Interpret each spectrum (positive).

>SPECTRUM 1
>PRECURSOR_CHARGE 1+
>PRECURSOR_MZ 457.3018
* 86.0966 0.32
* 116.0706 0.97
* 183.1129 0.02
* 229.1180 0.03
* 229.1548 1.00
Ion formula C22H41N4O6+; adduct and structure open. Class: Carboxylic acids and derivatives. Retention 1.1 min.
Peak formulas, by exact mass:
m/z 229.1548 C11H21N2O3+
m/z 116.0706 C5H10NO2+
m/z 86.0966 C5H12N+

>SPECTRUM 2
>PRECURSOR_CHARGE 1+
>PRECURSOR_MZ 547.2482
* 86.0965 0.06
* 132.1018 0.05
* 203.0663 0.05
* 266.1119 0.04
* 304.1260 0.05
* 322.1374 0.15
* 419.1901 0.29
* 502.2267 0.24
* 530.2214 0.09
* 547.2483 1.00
Ion C23H36N6NaO8+, likely [M+Na]+ of C23H36N6O8; structure open. Class: Polypeptides. Retention 2.0 min.
Peak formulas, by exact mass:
m/z 547.2483 C23H36N6NaO8+ precursor
m/z 530.2214 C23H33N5NaO8+
m/z 502.2267 C22H33N5NaO7+
m/z 322.1374 C13H21N3NaO5+
m/z 266.1119 C10H17N3NaO4+
m/z 203.0663 C7H11N2O5+
m/z 132.1018 C6H14NO2+
m/z 86.0965 C5H12N+
Possible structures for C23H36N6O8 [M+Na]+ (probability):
CCC(C)C(NC(=O)CNC(=O)C1CCC(=O)N1)C(=O)N1CCCC1C(=O)NC(CCC(N)=O)C(=O)O (in silico), p=8%
CC(C)CC(NC(=O)CNC(=O)C1CCC(=O)N1)C(=O)N1CCCC1C(=O)NC(CCC(N)=O)C(=O)O (in silico), p=3%
none of these, p=89%

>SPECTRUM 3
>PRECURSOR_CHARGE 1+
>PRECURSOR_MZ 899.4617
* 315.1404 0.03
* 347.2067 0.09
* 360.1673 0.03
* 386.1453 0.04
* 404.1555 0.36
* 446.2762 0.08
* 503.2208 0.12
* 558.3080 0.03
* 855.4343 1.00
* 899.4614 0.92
Unknown. Retention 3.0 min.

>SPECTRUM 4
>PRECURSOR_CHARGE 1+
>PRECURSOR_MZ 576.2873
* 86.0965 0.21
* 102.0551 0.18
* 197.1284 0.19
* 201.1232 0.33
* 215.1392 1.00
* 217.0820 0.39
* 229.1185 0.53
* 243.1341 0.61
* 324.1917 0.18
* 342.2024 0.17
Ion C24H42N5O11+, likely [M+H]+ of C24H41N5O11; structure open. Class: Polypeptides. Retention 1.4 min.
Peak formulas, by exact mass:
m/z 342.2024 C16H28N3O5+
m/z 324.1917 C16H26N3O4+
m/z 243.1341 C11H19N2O4+
m/z 229.1185 C10H17N2O4+
m/z 217.0820 C8H13N2O5+
m/z 215.1392 C10H19N2O3+
m/z 201.1232 C9H17N2O3+
m/z 197.1284 C10H17N2O2+
m/z 102.0551 C4H8NO2+
m/z 86.0965 C5H12N+

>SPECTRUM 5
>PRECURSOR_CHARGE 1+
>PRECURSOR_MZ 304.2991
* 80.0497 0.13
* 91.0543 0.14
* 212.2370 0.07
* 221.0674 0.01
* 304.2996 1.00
Ion formula C21H38N+; adduct and structure open. Class: Benzene and substituted derivatives. Retention 7.7 min.
Peak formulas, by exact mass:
m/z 304.2996 C21H38N+ precursor
m/z 212.2370 C14H30N+
m/z 91.0543 C7H7+
m/z 80.0497 C5H6N+

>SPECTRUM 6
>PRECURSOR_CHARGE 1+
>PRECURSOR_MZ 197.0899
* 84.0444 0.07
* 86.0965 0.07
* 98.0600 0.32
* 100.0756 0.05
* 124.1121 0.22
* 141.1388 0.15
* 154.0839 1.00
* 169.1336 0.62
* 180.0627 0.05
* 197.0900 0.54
Ion C7H14N2NaO3+, likely [M+Na]+ of C7H14N2O3; structure open. Class: Carboxylic acids and derivatives. Retention 1.6 min.
Peak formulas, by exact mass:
m/z 197.0900 C7H14N2NaO3+ precursor
m/z 180.0627 C7H11NNaO3+
m/z 154.0839 C6H13NNaO2+
m/z 100.0756 C5H10NO+
m/z 98.0600 C5H8NO+
m/z 86.0965 C5H12N+
m/z 84.0444 C4H6NO+
Possible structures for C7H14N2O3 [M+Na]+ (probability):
CC(C)CC(NC(N)=O)C(=O)O, p=19%
2-(carbamoylamino)-3-methylpentanoic acid, CCC(C)C(NC(N)=O)C(=O)O, p=17%
none of these, p=64%

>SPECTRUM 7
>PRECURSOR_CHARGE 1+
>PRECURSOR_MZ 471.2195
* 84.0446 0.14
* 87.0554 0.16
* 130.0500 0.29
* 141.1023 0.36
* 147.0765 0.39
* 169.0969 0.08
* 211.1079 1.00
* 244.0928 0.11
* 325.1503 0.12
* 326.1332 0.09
Ion C19H31N6O8+, likely [M+H]+ of C19H30N6O8; structure open. Class: Carboxylic acids and derivatives. Retention 1.1 min.
Peak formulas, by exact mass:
m/z 325.1503 C14H21N4O5+
m/z 244.0928 C9H14N3O5+
m/z 211.1079 C10H15N2O3+
m/z 169.0969 C8H13N2O2+
m/z 147.0765 C5H11N2O3+
m/z 141.1023 C7H13N2O+
m/z 130.0500 C5H8NO3+
m/z 87.0554 C3H7N2O+
m/z 84.0446 C4H6NO+

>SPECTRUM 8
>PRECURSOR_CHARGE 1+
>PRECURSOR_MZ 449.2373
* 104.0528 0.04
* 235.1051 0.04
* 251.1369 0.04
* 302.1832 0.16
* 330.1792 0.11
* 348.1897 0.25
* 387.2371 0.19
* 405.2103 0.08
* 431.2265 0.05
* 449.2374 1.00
Ion C20H34N4NaO6+, likely [M+Na]+ of C20H34N4O6; structure open. Class: Polypeptides. Retention 1.3 min.
Peak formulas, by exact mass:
m/z 449.2374 C20H34N4NaO6+ precursor
m/z 431.2265 C20H32N4NaO5+
m/z 405.2103 C18H30N4NaO5+
m/z 387.2371 C19H32N4NaO3+
m/z 348.1897 C16H27N3NaO4+
m/z 330.1792 C16H25N3NaO3+
m/z 302.1832 C15H25N3NaO2+
m/z 251.1369 C11H20N2NaO3+
m/z 235.1051 C10H16N2NaO3+

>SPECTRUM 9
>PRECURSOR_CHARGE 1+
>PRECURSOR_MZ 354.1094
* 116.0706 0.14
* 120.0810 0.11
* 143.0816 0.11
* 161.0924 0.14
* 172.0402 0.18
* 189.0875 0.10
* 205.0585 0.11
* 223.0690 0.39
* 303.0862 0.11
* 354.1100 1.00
Ion C13H21N3NaO5S+, likely [M+Na]+ of C13H21N3O5S; structure open. Retention 1.3 min.
Peak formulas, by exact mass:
m/z 354.1100 C13H21N3NaO5S+ precursor
m/z 223.0690 C8H12N2NaO4+
m/z 205.0585 C8H10N2NaO3+
m/z 189.0875 C7H13N2O4+
m/z 161.0924 C6H13N2O3+
m/z 143.0816 C6H11N2O2+
m/z 120.0810 C8H10N+
m/z 116.0706 C5H10NO2+
Possible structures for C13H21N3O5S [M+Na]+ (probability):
CSCCC(NC(=O)C(C)NC(=O)C1CCC(=O)N1)C(=O)O (in silico), p=19%
none of these, p=81%

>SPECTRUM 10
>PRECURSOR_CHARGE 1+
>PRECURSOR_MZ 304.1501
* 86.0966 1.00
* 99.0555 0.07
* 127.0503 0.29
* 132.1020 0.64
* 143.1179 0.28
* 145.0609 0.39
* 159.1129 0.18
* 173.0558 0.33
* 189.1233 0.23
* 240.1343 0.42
Ion C12H22N3O6+, likely [M+H]+ of C12H21N3O6; structure open. Class: Polypeptides. Retention 0.9 min.
Peak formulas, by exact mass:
m/z 240.1343 C11H18N3O3+
m/z 189.1233 C8H17N2O3+
m/z 173.0558 C6H9N2O4+
m/z 159.1129 C7H15N2O2+
m/z 145.0609 C5H9N2O3+
m/z 143.1179 C7H15N2O+
m/z 132.1020 C6H14NO2+
m/z 127.0503 C5H7N2O2+
m/z 99.0555 C4H7N2O+
m/z 86.0966 C5H12N+
Possible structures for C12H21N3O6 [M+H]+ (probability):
Asp-Gly-Leu, CC(C)CC(NC(=O)CNC(=O)C(N)CC(=O)O)C(=O)O, p=17%
Asp-Gly-Ile, CCC(C)C(NC(=O)CNC(=O)C(N)CC(=O)O)C(=O)O, p=9%
none of these, p=74%

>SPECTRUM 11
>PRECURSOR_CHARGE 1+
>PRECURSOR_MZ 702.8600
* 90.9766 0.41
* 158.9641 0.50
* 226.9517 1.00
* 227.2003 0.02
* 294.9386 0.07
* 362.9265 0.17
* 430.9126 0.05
Unknown. Retention 7.5 min.

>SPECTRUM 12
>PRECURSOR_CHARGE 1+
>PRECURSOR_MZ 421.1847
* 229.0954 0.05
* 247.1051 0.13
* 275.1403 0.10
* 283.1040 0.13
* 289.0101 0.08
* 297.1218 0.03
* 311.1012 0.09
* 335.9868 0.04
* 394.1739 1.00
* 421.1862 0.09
Ion C21H26N4NaO4+, likely [M+Na]+ of C21H26N4O4; structure open. Retention 2.9 min.
Peak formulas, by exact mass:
m/z 421.1862 C21H26N4NaO4+ precursor
m/z 394.1739 C20H25N3NaO4+
m/z 311.1012 C15H16N2NaO4+
m/z 247.1051 C11H16N2NaO3+
m/z 229.0954 C11H14N2NaO2+

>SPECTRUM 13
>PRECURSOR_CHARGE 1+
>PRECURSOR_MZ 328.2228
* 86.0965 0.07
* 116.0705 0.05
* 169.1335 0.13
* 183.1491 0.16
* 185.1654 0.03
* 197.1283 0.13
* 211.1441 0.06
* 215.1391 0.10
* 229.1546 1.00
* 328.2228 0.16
Ion C16H30N3O4+, likely [M+H]+ of C16H29N3O4; structure open. Class: Carboxylic acids and derivatives. Retention 1.8 min.
Peak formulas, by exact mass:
m/z 328.2228 C16H30N3O4+ precursor
m/z 229.1546 C11H21N2O3+
m/z 215.1391 C10H19N2O3+
m/z 211.1441 C11H19N2O2+
m/z 197.1283 C10H17N2O2+
m/z 183.1491 C10H19N2O+
m/z 169.1335 C9H17N2O+
m/z 116.0705 C5H10NO2+
m/z 86.0965 C5H12N+
Possible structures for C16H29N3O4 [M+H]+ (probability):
Diprotin B, CC(C)CC(NC(=O)C1CCCN1C(=O)C(N)C(C)C)C(=O)O, p=50%
CCC(C)C(NC(=O)C1CCCN1C(=O)C(N)C(C)C)C(=O)O, p=31%
none of these, p=19%

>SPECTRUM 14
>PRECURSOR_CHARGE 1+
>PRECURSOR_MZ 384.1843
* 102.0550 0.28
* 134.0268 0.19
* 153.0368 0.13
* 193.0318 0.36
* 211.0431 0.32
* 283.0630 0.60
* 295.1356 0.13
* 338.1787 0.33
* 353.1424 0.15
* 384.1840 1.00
Best ion formula, uncertain: C19H30NO5S+. Retention 3.9 min.
Peak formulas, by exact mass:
m/z 384.1840 C19H30NO5S+ precursor
m/z 353.1424 C18H25O5S+
m/z 338.1787 C18H28NO3S+
m/z 295.1356 C16H23O3S+
m/z 283.0630 C13H15O5S+
m/z 211.0431 C10H11O3S+
m/z 193.0318 C10H9O2S+
m/z 153.0368 C8H9OS+
m/z 134.0268 C4H8NO2S+
m/z 102.0550 C4H8NO2+

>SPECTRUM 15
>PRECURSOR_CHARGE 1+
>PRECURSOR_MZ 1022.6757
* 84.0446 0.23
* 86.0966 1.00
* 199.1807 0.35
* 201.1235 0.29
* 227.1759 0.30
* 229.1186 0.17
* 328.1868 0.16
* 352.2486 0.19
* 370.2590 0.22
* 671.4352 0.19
Ion C52H92N7O13+, likely [M+H]+ of C52H91N7O13; structure open. Class: Peptidomimetics. Retention 5.8 min.
Peak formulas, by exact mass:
m/z 227.1759 C12H23N2O2+
m/z 201.1235 C9H17N2O3+
m/z 199.1807 C11H23N2O+
m/z 86.0966 C5H12N+
m/z 84.0446 C4H6NO+
Possible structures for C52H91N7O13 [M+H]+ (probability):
CC(C)CCCCCCCCCC1CC(=O)NC(CCC(=O)O)C(=O)NC(CC(C)C)C(=O)NC(CC(C)C)C(=O)NC(C(C)C)C(=O)NC(CC(=O)O)C(=O)NC(CC(C)C)C(=O)NC(C(C)C)C(=O)O1, p=44%
CCC(C)CCCCCCCCC1CC(=O)NC(CCC(=O)O)C(=O)NC(CC(C)C)C(=O)NC(CC(C)C)C(=O)NC(C(C)C)C(=O)NC(CC(=O)O)C(=O)NC(CC(C)C)C(=O)NC(C(C)C)C(=O)O1, p=12%
CCCCCCCCCCCCCC1OC(=O)C(CC(C)C)NC(=O)C(CC(C)C)NC(=O)C(CC(=O)O)NC(=O)C(C(C)C)NC(=O)C(CC(C)C)NC(=O)C(C(C)C)NC(=O)C(CCC(=O)O)NC1=O, p=4%
none of these, p=40%

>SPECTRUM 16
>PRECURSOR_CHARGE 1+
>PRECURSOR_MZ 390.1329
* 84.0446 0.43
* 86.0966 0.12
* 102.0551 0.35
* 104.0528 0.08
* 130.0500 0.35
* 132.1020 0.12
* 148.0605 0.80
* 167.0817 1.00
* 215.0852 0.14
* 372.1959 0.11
Ion formula C15H24N3O7S+; adduct and structure open. Class: Polypeptides. Retention 1.1 min.
Peak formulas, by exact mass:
m/z 215.0852 C9H15N2O2S+
m/z 167.0817 C8H11N2O2+
m/z 148.0605 C5H10NO4+
m/z 132.1020 C6H14NO2+
m/z 130.0500 C5H8NO3+
m/z 104.0528 C4H10NS+
m/z 102.0551 C4H8NO2+
m/z 86.0966 C5H12N+
m/z 84.0446 C4H6NO+
Possible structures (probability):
Glu-Met-Glu, CSCCC(NC(=O)C(N)CCC(=O)O)C(=O)NC(CCC(=O)O)C(=O)O as [M+H-H2O]+, p=24%
CSCCC(NC(=O)C1CCC(=O)N1)C(=O)NC(CCC(=O)O)C(=O)O as [M+H]+ (in silico), p=13%
none of these, p=63%

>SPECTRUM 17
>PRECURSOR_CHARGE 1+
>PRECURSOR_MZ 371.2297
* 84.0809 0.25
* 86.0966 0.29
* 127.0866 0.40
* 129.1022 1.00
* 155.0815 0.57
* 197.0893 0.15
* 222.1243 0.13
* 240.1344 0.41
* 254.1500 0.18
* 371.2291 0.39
Best ion formula, uncertain: C17H31N4O5+. Another ion of the same compound would help confirm this. Retention 1.6 min.
Peak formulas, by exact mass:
m/z 371.2291 C17H31N4O5+ precursor
m/z 254.1500 C12H20N3O3+
m/z 240.1344 C11H18N3O3+
m/z 222.1243 C11H16N3O2+
m/z 155.0815 C7H11N2O2+
m/z 129.1022 C6H13N2O+
m/z 127.0866 C6H11N2O+
m/z 86.0966 C5H12N+
m/z 84.0809 C5H10N+

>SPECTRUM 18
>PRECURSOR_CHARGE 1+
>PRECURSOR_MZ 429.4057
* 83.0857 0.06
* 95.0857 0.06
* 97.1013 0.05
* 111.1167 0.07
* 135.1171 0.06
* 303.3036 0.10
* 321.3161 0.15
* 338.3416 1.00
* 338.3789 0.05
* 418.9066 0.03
Ion formula C25H53N2O3+; adduct and structure open. Retention 5.8 min.
Peak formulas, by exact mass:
m/z 338.3789 C23H48N+
m/z 338.3416 C22H44NO+
m/z 321.3161 C22H41O+
m/z 303.3036 C22H39+
m/z 135.1171 C10H15+
m/z 111.1167 C8H15+
m/z 97.1013 C7H13+
m/z 95.0857 C7H11+
m/z 83.0857 C6H11+

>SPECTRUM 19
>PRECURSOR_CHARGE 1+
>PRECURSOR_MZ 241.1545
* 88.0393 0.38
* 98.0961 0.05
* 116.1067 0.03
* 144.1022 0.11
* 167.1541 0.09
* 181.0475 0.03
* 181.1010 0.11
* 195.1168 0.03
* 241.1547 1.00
Ion formula C12H21N2O3+; adduct and structure open. Class: Carboxylic acids and derivatives. Retention 3.2 min.
Peak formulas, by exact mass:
m/z 241.1547 C12H21N2O3+ precursor
m/z 167.1541 C10H19N2+
m/z 144.1022 C7H14NO2+
m/z 116.1067 C6H14NO+
m/z 98.0961 C6H12N+
m/z 88.0393 C3H6NO2+

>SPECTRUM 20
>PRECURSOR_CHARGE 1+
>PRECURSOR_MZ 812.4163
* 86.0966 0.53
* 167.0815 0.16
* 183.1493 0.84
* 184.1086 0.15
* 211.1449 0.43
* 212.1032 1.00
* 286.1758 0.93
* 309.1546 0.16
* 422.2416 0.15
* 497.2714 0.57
Ion formula C35H58N9O13+; adduct and structure open. Retention 2.4 min.
Peak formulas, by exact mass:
m/z 286.1758 C13H24N3O4+
m/z 212.1032 C9H14N3O3+
m/z 211.1449 C11H19N2O2+
m/z 184.1086 C8H14N3O2+
m/z 183.1493 C10H19N2O+
m/z 167.0815 C8H11N2O2+
m/z 86.0966 C5H12N+

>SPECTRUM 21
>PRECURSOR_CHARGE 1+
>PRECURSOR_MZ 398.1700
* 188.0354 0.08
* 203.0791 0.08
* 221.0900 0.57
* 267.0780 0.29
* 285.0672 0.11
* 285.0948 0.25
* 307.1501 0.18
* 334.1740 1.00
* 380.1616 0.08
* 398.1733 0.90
Ion C16H29N3NaO5S+, likely [M+Na]+ of C16H29N3O5S; structure open. Retention 1.1 min.
Peak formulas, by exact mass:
m/z 398.1733 C16H29N3NaO5S+ precursor
m/z 380.1616 C16H27N3NaO4S+
m/z 334.1740 C15H25N3NaO4+
m/z 307.1501 C13H22N3NaO4+•
m/z 267.0780 C10H16N2NaO3S+
m/z 221.0900 C9H14N2NaO3+
m/z 203.0791 C9H12N2NaO2+
m/z 188.0354 C5H11NNaO3S+
Possible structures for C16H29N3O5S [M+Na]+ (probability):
CC(C)CC(NC(=O)C1CCCN1C(=O)C(N)CCS(C)=O)C(=O)O (in silico), p=9%
CCC(C)C(NC(=O)C1CCCN1C(=O)C(N)CCS(C)=O)C(=O)O (in silico), p=7%
none of these, p=84%

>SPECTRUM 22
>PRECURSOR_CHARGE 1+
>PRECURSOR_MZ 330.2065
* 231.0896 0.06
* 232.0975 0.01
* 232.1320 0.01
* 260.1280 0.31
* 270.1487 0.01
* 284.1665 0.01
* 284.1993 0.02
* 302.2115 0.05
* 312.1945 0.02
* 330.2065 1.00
Ion formula C20H28NO3+; adduct and structure open. Retention 5.5 min.
Peak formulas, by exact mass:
m/z 330.2065 C20H28NO3+ precursor
m/z 312.1945 C20H26NO2+
m/z 302.2115 C19H28NO2+
m/z 260.1280 C15H18NO3+
m/z 231.0896 C13H13NO3+•

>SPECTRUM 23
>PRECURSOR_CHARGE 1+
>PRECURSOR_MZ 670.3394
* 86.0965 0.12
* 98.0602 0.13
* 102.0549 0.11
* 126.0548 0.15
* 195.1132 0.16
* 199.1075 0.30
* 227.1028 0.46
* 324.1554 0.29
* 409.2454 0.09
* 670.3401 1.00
Ion C29H48N7O11+, likely [M+H]+ of C29H47N7O11; structure open. Class: Polypeptides. Retention 1.8 min.
Peak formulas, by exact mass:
m/z 670.3401 C29H48N7O11+ precursor
m/z 409.2454 C20H33N4O5+
m/z 227.1028 C10H15N2O4+
m/z 199.1075 C9H15N2O3+
m/z 195.1132 C10H15N2O2+
m/z 126.0548 C6H8NO2+
m/z 102.0549 C4H8NO2+
m/z 98.0602 C5H8NO+
m/z 86.0965 C5H12N+

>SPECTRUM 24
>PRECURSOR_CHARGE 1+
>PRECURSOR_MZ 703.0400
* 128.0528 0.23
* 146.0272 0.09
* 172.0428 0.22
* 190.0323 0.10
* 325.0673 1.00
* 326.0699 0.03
Not annotated. Retention 3.8 min.

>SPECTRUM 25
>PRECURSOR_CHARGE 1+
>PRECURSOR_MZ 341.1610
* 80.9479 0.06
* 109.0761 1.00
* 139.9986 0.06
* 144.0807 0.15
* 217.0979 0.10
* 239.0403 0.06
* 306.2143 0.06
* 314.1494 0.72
Ion C18H21N4O3+, likely [M+H]+ of C18H20N4O3; structure open. Class: Carboxylic acids and derivatives. Retention 3.4 min.
Peak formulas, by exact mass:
m/z 314.1494 C17H20N3O3+
m/z 217.0979 C12H13N2O2+
m/z 144.0807 C10H10N+
m/z 109.0761 C6H9N2+
Possible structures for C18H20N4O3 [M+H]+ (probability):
N#CCN1CCCC1C(=O)NC(Cc1c[nH]c2ccccc12)C(=O)O (in silico), p=22%
none of these, p=78%

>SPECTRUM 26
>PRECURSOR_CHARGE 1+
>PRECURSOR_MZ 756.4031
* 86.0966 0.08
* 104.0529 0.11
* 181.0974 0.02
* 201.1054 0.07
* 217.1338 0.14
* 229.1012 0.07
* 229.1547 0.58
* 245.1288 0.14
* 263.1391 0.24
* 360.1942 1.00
Unassigned. Retention 2.1 min.

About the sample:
The study covers: Pseudomonas, Bacillus
Mass spectrometer: Q Exactive
Time: 96 hours
Medium: LB
Title: Pseud Bac timecourse
